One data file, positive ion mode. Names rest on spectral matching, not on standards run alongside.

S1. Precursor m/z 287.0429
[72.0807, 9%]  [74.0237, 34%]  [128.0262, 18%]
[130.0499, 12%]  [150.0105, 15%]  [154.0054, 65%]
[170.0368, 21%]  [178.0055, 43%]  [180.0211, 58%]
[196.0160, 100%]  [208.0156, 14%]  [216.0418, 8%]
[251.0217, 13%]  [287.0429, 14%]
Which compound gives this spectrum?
Fragments: 196.0160 C9H7ClNO2+, 180.0211 C9H7ClNO+, 178.0055 C9H5ClNO+, 170.0368 C8H9ClNO+, 154.0054 C7H5ClNO+, 74.0237 C2H4NO2+. C11H12ClN2O5+; most likely C11H11ClN2O5 as [M+H]+. No structure assigned. Estimated probability 0.97. Retention time: 503 s.

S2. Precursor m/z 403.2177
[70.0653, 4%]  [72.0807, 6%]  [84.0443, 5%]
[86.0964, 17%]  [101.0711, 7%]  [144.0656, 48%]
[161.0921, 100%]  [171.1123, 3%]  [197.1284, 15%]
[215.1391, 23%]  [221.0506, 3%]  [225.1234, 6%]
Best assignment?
C17H31N4O7+; most likely C17H30N4O7 as [M+H]+. No structure assigned. Estimated probability 0.99. Retention time: 499 s.

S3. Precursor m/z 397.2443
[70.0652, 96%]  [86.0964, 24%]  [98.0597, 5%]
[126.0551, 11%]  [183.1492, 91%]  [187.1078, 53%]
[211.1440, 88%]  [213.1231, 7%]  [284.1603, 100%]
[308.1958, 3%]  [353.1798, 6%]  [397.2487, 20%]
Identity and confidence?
Peaks explained: 284.1603 C13H22N3O4+, 70.0652 C4H8N+. C19H33N4O5+; most likely C19H32N4O5 as [M+H]+. No structure assigned. Class: Polypeptides. Estimated probability 1.00. Retention time: 500 s.
Structure candidates for C19H32N4O5 [M+H]+, most likely first: 0.07 CC(C)CC(N)C(=O)N1CCCC1C(=O)N1CCCC1C(=O)NC(C)C(=O)O (in silico); 0.07 CCC(C)C(N)C(=O)N1CCCC1C(=O)N1CCCC1C(=O)NC(C)C(=O)O (in silico); 0.86 something else

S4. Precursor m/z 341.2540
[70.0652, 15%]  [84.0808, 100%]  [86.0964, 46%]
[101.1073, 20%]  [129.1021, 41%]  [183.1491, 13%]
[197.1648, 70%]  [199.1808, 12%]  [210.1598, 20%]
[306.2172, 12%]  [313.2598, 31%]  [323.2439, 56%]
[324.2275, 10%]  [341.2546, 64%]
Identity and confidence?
Main product ions: 323.2439 C17H31N4O2+, 197.1648 C11H21N2O+, 86.0964 C5H12N+, 84.0808 C5H10N+. Ion formula C17H33N4O3+; adduct and structure open. Class: Carboxylic acids and derivatives. Estimated probability 0.99. Retention time: 490 s.

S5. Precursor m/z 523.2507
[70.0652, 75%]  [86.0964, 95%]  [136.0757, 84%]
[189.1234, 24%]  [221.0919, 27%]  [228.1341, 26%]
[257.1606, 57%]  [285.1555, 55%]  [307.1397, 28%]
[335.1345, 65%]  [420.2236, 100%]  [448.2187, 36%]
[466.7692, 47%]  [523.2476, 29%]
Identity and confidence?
Fragments: 420.2236 C20H30N5O5+, 136.0757 C8H10NO+, 86.0964 C5H12N+. C23H35N6O8+; most likely C23H34N6O8 as [M+H]+. No structure assigned. Class: Polypeptides. Estimated probability 0.99. Retention time: 505 s.
Structure candidates for C23H34N6O8 [M+H]+, most likely first: 0.11 CC(C)CC(NC(=O)CNC(=O)CNC(=O)CNC(=O)C(N)Cc1ccc(O)cc1)C(=O)NCC(=O)O (in silico); 0.89 something else

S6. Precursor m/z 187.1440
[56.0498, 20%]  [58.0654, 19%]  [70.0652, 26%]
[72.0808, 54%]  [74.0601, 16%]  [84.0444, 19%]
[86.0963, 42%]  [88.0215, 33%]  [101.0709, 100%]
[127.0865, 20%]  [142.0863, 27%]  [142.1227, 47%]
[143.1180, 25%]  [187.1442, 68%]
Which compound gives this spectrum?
Fragment formulas: 142.1227 C8H16NO+, 142.0863 C7H12NO2+, 101.0709 C4H9N2O+, 86.0963 C5H12N+, 72.0808 C4H10N+, 70.0652 C4H8N+. Ion formula C9H19N2O2+; adduct and structure open. Possibly formed in the source. Estimated probability 0.98. Retention time: 492 s.

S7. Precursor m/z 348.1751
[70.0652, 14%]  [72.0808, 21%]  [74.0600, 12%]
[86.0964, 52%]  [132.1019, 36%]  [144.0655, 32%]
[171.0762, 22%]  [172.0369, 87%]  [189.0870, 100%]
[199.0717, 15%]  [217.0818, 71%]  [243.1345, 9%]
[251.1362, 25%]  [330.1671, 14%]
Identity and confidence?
Assigned ions: 217.0818 C8H13N2O5+, 189.0870 C7H13N2O4+, 171.0762 C7H11N2O3+, 144.0655 C6H10NO3+, 132.1019 C6H14NO2+, 86.0964 C5H12N+. C14H26N3O7+; most likely C14H25N3O7 as [M+H]+. No structure assigned. Estimated probability 0.96. Retention time: 489 s.
Structure candidates for C14H25N3O7 [M+H]+, most likely first: 0.09 Asp-Thr-Leu, CC(C)CC(NC(=O)C(NC(=O)C(N)CC(=O)O)C(C)O)C(=O)O; 0.08 Asp-Thr-Ile, CCC(C)C(NC(=O)C(NC(=O)C(N)CC(=O)O)C(C)O)C(=O)O; 0.83 something else

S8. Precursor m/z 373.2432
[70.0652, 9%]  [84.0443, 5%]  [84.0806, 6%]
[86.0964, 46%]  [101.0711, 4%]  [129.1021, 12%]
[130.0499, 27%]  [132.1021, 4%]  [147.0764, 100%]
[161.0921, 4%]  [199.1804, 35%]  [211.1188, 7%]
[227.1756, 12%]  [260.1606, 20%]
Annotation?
Fragments: 199.1804 C11H23N2O+, 147.0764 C5H11N2O3+, 86.0964 C5H12N+. C17H33N4O5+; most likely C17H32N4O5 as [M+H]+. No structure assigned. Estimated probability 0.95. Retention time: 499 s.

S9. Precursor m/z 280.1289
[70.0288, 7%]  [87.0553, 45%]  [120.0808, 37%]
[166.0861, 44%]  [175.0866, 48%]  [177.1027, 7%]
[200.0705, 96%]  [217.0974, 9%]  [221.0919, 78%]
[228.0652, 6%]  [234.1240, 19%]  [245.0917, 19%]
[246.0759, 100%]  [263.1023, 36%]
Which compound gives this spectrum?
Putatively asparaginyl-phenylalanine (C13H17N3O4, [M+H]+): NC(=O)CC(N)C(=O)NC(Cc1ccccc1)C(=O)O. Compound class: Organic acids and derivatives > Carboxylic acids and derivatives. Retention time: 491 s.

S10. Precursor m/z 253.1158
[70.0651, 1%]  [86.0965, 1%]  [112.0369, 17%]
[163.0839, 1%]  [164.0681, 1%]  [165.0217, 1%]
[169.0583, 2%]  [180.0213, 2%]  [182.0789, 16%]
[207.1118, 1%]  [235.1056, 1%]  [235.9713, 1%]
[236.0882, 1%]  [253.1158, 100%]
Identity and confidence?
Peaks explained: 182.0789 C7H13NNaO3+, 169.0583 C5H10N2NaO3+, 164.0681 C7H11NNaO2+, 163.0839 C7H12N2NaO+, 112.0369 C3H7NNaO2+, 86.0965 C5H12N+. C10H18N2NaO4+; most likely C10H18N2O4 as [M+Na]+. No structure assigned. Estimated probability 0.99. Retention time: 502 s.
Structure candidates for C10H18N2O4 [M+Na]+, most likely first: 0.06 CCCCC(=O)NCC(=O)NC(C)C(=O)O (in silico); 0.04 CC(C)CC(=O)NCC(=O)NC(C)C(=O)O (in silico); 0.90 something else

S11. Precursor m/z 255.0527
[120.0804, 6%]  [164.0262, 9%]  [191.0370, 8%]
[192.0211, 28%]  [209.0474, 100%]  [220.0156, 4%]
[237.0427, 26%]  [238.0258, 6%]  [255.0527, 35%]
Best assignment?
Fragments: 238.0258 C11H9ClNO3+, 237.0427 C11H10ClN2O2+, 209.0474 C10H10ClN2O+, 192.0211 C10H7ClNO+, 191.0370 C10H8ClN2+, 164.0262 C9H7ClN+. C11H12ClN2O3+; most likely C11H11ClN2O3 as [M+H]+. No structure assigned. Estimated probability 0.92. Retention time: 508 s.
Structure candidates for C11H11ClN2O3 [M+H]+, most likely first: 0.10 NC(CC1C(=O)Nc2cccc(Cl)c21)C(=O)O (in silico); 0.04 NC(CC1C(=O)Nc2ccc(Cl)cc21)C(=O)O (in silico); 0.86 something else

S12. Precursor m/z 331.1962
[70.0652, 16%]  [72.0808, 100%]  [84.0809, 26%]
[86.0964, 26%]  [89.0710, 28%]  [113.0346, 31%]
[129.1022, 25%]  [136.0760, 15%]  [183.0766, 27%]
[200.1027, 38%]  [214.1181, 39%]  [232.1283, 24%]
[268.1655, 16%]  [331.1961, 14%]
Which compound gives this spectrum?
Fragment formulas: 214.1181 C9H16N3O3+, 72.0808 C4H10N+. C14H27N4O5+; most likely C14H26N4O5 as [M+H]+. No structure assigned. Estimated probability 0.93. Retention time: 488 s.

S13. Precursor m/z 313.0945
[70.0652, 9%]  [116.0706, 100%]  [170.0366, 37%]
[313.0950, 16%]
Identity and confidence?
Fragment formulas: 170.0366 C8H9ClNO+, 116.0706 C5H10NO2+, 70.0652 C4H8N+. C14H18ClN2O4+; most likely C14H17ClN2O4 as [M+H]+. No structure assigned. Estimated probability 0.99. Retention time: 509 s.
Structure candidates for C14H17ClN2O4 [M+H]+, most likely first: 0.23 NC(Cc1ccc(O)c(Cl)c1)C(=O)N1CCCC1C(=O)O (in silico); 0.77 something else

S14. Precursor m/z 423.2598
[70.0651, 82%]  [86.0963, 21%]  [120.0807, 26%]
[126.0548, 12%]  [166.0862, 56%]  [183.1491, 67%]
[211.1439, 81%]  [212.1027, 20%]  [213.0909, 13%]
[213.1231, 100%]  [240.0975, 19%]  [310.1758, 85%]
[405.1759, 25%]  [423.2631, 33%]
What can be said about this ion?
C21H35N4O5+; most likely C21H34N4O5 as [M+H]+. No structure assigned. Class: Polypeptides. Estimated probability 0.95. Retention time: 507 s.
Structure candidates for C21H34N4O5 [M+H]+, most likely first: 0.12 CC(C)CC(N)C(=O)N1CCCC1C(=O)N1CCCC1C(=O)N1CCCC1C(=O)O (in silico); 0.09 CCC(C)C(N)C(=O)N1CCCC1C(=O)N1CCCC1C(=O)N1CCCC1C(=O)O (in silico); 0.79 something else

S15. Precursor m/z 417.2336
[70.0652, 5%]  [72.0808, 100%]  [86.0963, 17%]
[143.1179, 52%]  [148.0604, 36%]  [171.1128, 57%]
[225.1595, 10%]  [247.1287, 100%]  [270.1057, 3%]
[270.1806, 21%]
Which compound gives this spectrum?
Main product ions: 247.1287 C10H19N2O5+, 72.0808 C4H10N+. C18H33N4O7+; most likely C18H32N4O7 as [M+H]+. No structure assigned. Class: Polypeptides. Estimated probability 0.99. Retention time: 507 s.
Structure candidates for C18H32N4O7 [M+H]+, most likely first: 0.10 CC(C)CC(NC(=O)CN)C(=O)NC(C(=O)NC(CCC(=O)O)C(=O)O)C(C)C (in silico); 0.03 CCC(C)C(NC(=O)CN)C(=O)NC(C(=O)NC(CCC(=O)O)C(=O)O)C(C)C (in silico); 0.87 something else

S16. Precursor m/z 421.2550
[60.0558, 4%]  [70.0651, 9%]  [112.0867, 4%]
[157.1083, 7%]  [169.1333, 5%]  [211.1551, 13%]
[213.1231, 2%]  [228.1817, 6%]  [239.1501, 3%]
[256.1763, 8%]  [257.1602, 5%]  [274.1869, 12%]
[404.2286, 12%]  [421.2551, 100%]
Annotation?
Main product ions: 274.1869 C11H24N5O3+, 211.1551 C10H19N4O+. C20H33N6O4+; most likely C20H32N6O4 as [M+H]+. No structure assigned. Class: Polypeptides. Estimated probability 0.97. Retention time: 498 s.
Structure candidates for C20H32N6O4 [M+H]+, most likely first: 0.49 Arg-Val-Phe, CC(C)C(NC(=O)C(N)CCCN=C(N)N)C(=O)NC(Cc1ccccc1)C(=O)O; 0.51 something else

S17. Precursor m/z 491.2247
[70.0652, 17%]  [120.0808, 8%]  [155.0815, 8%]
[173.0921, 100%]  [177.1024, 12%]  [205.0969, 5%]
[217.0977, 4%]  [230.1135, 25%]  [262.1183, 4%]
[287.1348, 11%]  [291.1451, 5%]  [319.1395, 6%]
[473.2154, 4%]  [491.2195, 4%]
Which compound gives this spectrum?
C22H31N6O7+; most likely C22H30N6O7 as [M+H]+. No structure assigned. Class: Polypeptides. Estimated probability 0.99. Retention time: 502 s.
Structure candidates for C22H30N6O7 [M+H]+, most likely first: 0.21 NCC(=O)NC(Cc1ccccc1)C(=O)NCC(=O)NCC(=O)N1CCCC1C(=O)NCC(=O)O (in silico); 0.79 something else

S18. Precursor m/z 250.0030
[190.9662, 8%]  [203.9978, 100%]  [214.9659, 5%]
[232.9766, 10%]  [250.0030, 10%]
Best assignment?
Assigned ions: 232.9766 C9H7Cl2O3+, 214.9659 C9H5Cl2O2+, 203.9978 C8H8Cl2NO+, 190.9662 C7H5Cl2O2+. C9H10Cl2NO3+; most likely C9H9Cl2NO3 as [M+H]+. No structure assigned. Class: Carboxylic acids and derivatives. Estimated probability 1.00. Retention time: 489 s.
Structure candidates for C9H9Cl2NO3 [M+H]+, most likely first: 0.60 NC(Cc1cc(Cl)c(O)c(Cl)c1)C(=O)O; 0.05 2-amino-3-(2,6-dichloro-4-hydroxyphenyl)propanoic acid, NC(Cc1c(Cl)cc(O)cc1Cl)C(=O)O; 0.35 something else

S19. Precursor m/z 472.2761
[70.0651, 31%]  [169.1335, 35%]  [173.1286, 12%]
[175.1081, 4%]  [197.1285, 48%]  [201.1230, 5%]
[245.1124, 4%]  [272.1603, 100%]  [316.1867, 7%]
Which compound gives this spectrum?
Main product ions: 316.1867 C14H26N3O5+, 272.1603 C12H22N3O4+, 197.1285 C10H17N2O2+, 173.1286 C8H17N2O2+, 169.1335 C9H17N2O+, 70.0651 C4H8N+. C21H38N5O7+; most likely C21H37N5O7 as [M+H]+. No structure assigned. Class: Polypeptides. Estimated probability 0.94. Retention time: 496 s.

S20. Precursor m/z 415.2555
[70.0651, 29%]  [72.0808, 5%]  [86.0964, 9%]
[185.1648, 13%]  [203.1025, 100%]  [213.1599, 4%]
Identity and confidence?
Fragment formulas: 203.1025 C8H15N2O4+, 185.1648 C10H21N2O+, 86.0964 C5H12N+, 70.0651 C4H8N+. C19H35N4O6+; most likely C19H34N4O6 as [M+H]+. No structure assigned. Class: Polypeptides. Estimated probability 1.00. Retention time: 488 s.
Structure candidates for C19H34N4O6 [M+H]+, most likely first: 0.16 CCC(C)C(N)C(=O)NC(C(=O)N1CCCC1C(=O)NC(CO)C(=O)O)C(C)C (in silico); 0.04 CCC(C)C(NC(=O)C(N)C(C)C)C(=O)N1CCCC1C(=O)NC(CO)C(=O)O (in silico); 0.80 something else

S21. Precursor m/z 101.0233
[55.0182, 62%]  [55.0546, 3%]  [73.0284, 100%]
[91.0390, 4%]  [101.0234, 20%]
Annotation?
Fragment formulas: 73.0284 C3H5O2+, 55.0182 C3H3O+. Ion formula C4H5O3+; adduct and structure open. Estimated probability 1.00. Retention time: 501 s.

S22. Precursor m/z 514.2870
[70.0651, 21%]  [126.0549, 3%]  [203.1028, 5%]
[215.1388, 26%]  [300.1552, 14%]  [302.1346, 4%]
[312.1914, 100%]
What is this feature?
Assigned ions: 312.1914 C15H26N3O4+, 300.1552 C13H22N3O5+, 215.1388 C10H19N2O3+, 70.0651 C4H8N+. C23H40N5O8+; most likely C23H39N5O8 as [M+H]+. No structure assigned. Estimated probability 0.95. Retention time: 506 s.
Structure candidates for C23H39N5O8 [M+H]+, most likely first: 0.22 CC(C)C(NC(=O)C1CCCN1C(=O)C1CCCN1C(=O)C(NC(=O)C(N)C(C)O)C(C)O)C(=O)O (in silico); 0.78 something else

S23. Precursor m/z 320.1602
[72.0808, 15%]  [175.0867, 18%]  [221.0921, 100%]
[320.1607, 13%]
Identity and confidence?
Peaks explained: 221.0921 C11H13N2O3+, 175.0867 C10H11N2O+, 72.0808 C4H10N+. C16H22N3O4+; most likely C16H21N3O4 as [M+H]+. No structure assigned. Class: Carboxylic acids and derivatives. Estimated probability 0.80. Retention time: 504 s.
Structure candidates for C16H21N3O4 [M+H]+, most likely first: 0.11 CC(C)C(N)C(=O)NC(CC1C(=O)Nc2ccccc21)C(=O)O (in silico); 0.89 something else

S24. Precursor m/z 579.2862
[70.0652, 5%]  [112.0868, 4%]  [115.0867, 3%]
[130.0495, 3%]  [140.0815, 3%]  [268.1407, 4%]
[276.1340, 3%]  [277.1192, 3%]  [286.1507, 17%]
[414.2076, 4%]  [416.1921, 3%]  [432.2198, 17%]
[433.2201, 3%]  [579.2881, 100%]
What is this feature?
Fragments: 432.2198 C16H30N7O7+, 286.1507 C11H20N5O4+. C25H39N8O8+; most likely C25H38N8O8 as [M+H]+. No structure assigned. Class: Polypeptides. Estimated probability 0.99. Retention time: 510 s.
Structure candidates for C25H38N8O8 [M+H]+, most likely first: 0.19 CC(=O)NC(CO)C(=O)NC(CCCNC(=N)N)C(=O)NC(CCC(N)=O)C(=O)NC(Cc1ccccc1)C(=O)O (in silico); 0.81 something else

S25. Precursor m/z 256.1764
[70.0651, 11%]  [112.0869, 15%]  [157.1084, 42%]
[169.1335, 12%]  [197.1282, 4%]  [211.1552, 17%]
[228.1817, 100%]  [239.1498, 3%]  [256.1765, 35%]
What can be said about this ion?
Fragment formulas: 228.1817 C10H22N5O+, 211.1552 C10H19N4O+, 169.1335 C9H17N2O+, 157.1084 C6H13N4O+, 112.0869 C5H10N3+, 70.0651 C4H8N+. Best ion formula, uncertain: C11H22N5O2+. Class: Carboxylic acids and derivatives. Estimated probability 0.66. Retention time: 497 s.

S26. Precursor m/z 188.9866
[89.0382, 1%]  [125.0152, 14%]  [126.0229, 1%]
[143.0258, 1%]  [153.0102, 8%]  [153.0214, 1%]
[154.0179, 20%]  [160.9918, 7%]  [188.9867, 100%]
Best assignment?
Fragments: 160.9918 C7H7Cl2+, 153.0102 C8H6ClO+, 125.0152 C7H6Cl+, 89.0382 C7H5+. Ion formula C8H7Cl2O+; adduct and structure open. Estimated probability 0.97. Retention time: 508 s.

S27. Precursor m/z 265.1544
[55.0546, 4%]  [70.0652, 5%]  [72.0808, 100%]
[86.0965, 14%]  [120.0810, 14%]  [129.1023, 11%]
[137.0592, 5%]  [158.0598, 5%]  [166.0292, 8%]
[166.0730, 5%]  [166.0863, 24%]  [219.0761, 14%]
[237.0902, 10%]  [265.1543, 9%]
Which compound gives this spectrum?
Fragment formulas: 166.0863 C9H12NO2+, 120.0810 C8H10N+, 86.0965 C5H12N+, 72.0808 C4H10N+. Tentative: Valylphenylalanine (C14H20N2O3, [M+H]+), CC(C)C(N)C(=O)NC(Cc1ccccc1)C(=O)O, or a close isomer. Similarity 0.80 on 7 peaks. Retention time: 495 s.

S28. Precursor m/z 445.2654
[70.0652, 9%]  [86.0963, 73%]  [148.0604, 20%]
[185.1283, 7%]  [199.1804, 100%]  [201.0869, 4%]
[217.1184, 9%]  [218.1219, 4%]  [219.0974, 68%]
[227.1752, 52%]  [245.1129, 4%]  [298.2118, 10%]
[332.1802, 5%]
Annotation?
Fragments: 219.0974 C8H15N2O5+, 199.1804 C11H23N2O+, 86.0963 C5H12N+. C20H37N4O7+; most likely C20H36N4O7 as [M+H]+. No structure assigned. Estimated probability 0.98. Retention time: 498 s.

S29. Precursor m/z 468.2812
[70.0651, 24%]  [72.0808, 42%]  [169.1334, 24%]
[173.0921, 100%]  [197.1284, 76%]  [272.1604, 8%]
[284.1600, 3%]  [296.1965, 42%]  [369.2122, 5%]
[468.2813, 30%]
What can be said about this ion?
Peaks explained: 296.1965 C15H26N3O3+, 197.1284 C10H17N2O2+, 173.0921 C7H13N2O3+, 169.1334 C9H17N2O+, 72.0808 C4H10N+, 70.0651 C4H8N+. C22H38N5O6+; most likely C22H37N5O6 as [M+H]+. No structure assigned. Estimated probability 0.98. Retention time: 510 s.
Structure candidates for C22H37N5O6 [M+H]+, most likely first: 0.20 CC(C)C(N)C(=O)N1CCCC1C(=O)NC(C(=O)N1CCCC1C(=O)NCC(=O)O)C(C)C (in silico); 0.80 something else

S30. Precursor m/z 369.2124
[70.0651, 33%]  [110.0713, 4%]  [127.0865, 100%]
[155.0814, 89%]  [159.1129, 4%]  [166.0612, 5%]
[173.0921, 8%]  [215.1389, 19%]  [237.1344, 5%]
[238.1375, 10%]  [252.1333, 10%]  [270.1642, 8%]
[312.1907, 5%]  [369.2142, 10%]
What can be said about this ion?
Assigned ions: 155.0814 C7H11N2O2+, 127.0865 C6H11N2O+. C17H29N4O5+; most likely C17H28N4O5 as [M+H]+. No structure assigned. Class: Polypeptides. Estimated probability 0.96. Retention time: 488 s.
Structure candidates for C17H28N4O5 [M+H]+, most likely first: 0.22 CC(C)C(NC(=O)C1CCCN1C(=O)C1CCCN1C(=O)CN)C(=O)O (in silico); 0.78 something else

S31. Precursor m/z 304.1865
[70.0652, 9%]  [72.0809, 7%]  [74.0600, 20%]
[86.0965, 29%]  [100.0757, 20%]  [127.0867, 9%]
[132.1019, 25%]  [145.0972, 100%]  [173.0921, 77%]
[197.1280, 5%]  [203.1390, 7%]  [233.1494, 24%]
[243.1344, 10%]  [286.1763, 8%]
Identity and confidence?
C13H26N3O5+; most likely C13H25N3O5 as [M+H]+. No structure assigned. Class: Polypeptides. Estimated probability 0.99. Retention time: 496 s.
Structure candidates for C13H25N3O5 [M+H]+, most likely first: 0.11 Ala-Thr-Leu, CC(C)CC(NC(=O)C(NC(=O)C(C)N)C(C)O)C(=O)O; 0.06 Thr-Ala-Leu, CC(C)CC(NC(=O)C(C)NC(=O)C(N)C(C)O)C(=O)O; 0.04 Ala-Thr-Ile, CCC(C)C(NC(=O)C(NC(=O)C(C)N)C(C)O)C(=O)O; 0.79 something else

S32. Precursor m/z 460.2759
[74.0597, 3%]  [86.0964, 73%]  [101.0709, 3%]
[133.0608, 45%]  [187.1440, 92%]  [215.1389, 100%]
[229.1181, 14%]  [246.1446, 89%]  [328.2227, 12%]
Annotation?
Fragment formulas: 246.1446 C10H20N3O4+, 215.1389 C10H19N2O3+, 187.1440 C9H19N2O2+, 86.0964 C5H12N+. C20H38N5O7+; most likely C20H37N5O7 as [M+H]+. No structure assigned. Estimated probability 0.91. Retention time: 509 s.

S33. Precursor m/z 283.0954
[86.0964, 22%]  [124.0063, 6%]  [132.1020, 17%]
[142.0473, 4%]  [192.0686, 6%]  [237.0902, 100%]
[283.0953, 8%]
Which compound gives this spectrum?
Fragment formulas: 237.0902 C8H17N2O4S+, 132.1020 C6H14NO2+, 124.0063 C2H6NO3S+, 86.0964 C5H12N+. C9H19N2O6S+; most likely C9H18N2O6S as [M+H]+. No structure assigned. Estimated probability 0.99. Retention time: 494 s.
Structure candidates for C9H18N2O6S [M+H]+, most likely first: 0.13 CC(C)CC(NC(=O)C(N)CS(=O)(=O)O)C(=O)O (in silico); 0.09 2-[(2-amino-3-sulfopropanoyl)amino]-3-methylpentanoic acid, CCC(C)C(NC(=O)C(N)CS(=O)(=O)O)C(=O)O; 0.78 something else

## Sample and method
Source: Homo sapiens
Material: vaginal fluid
Method: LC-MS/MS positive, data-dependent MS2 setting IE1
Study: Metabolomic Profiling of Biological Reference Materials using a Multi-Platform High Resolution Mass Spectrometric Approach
Tags: Metabolomics, Biofluid
Repository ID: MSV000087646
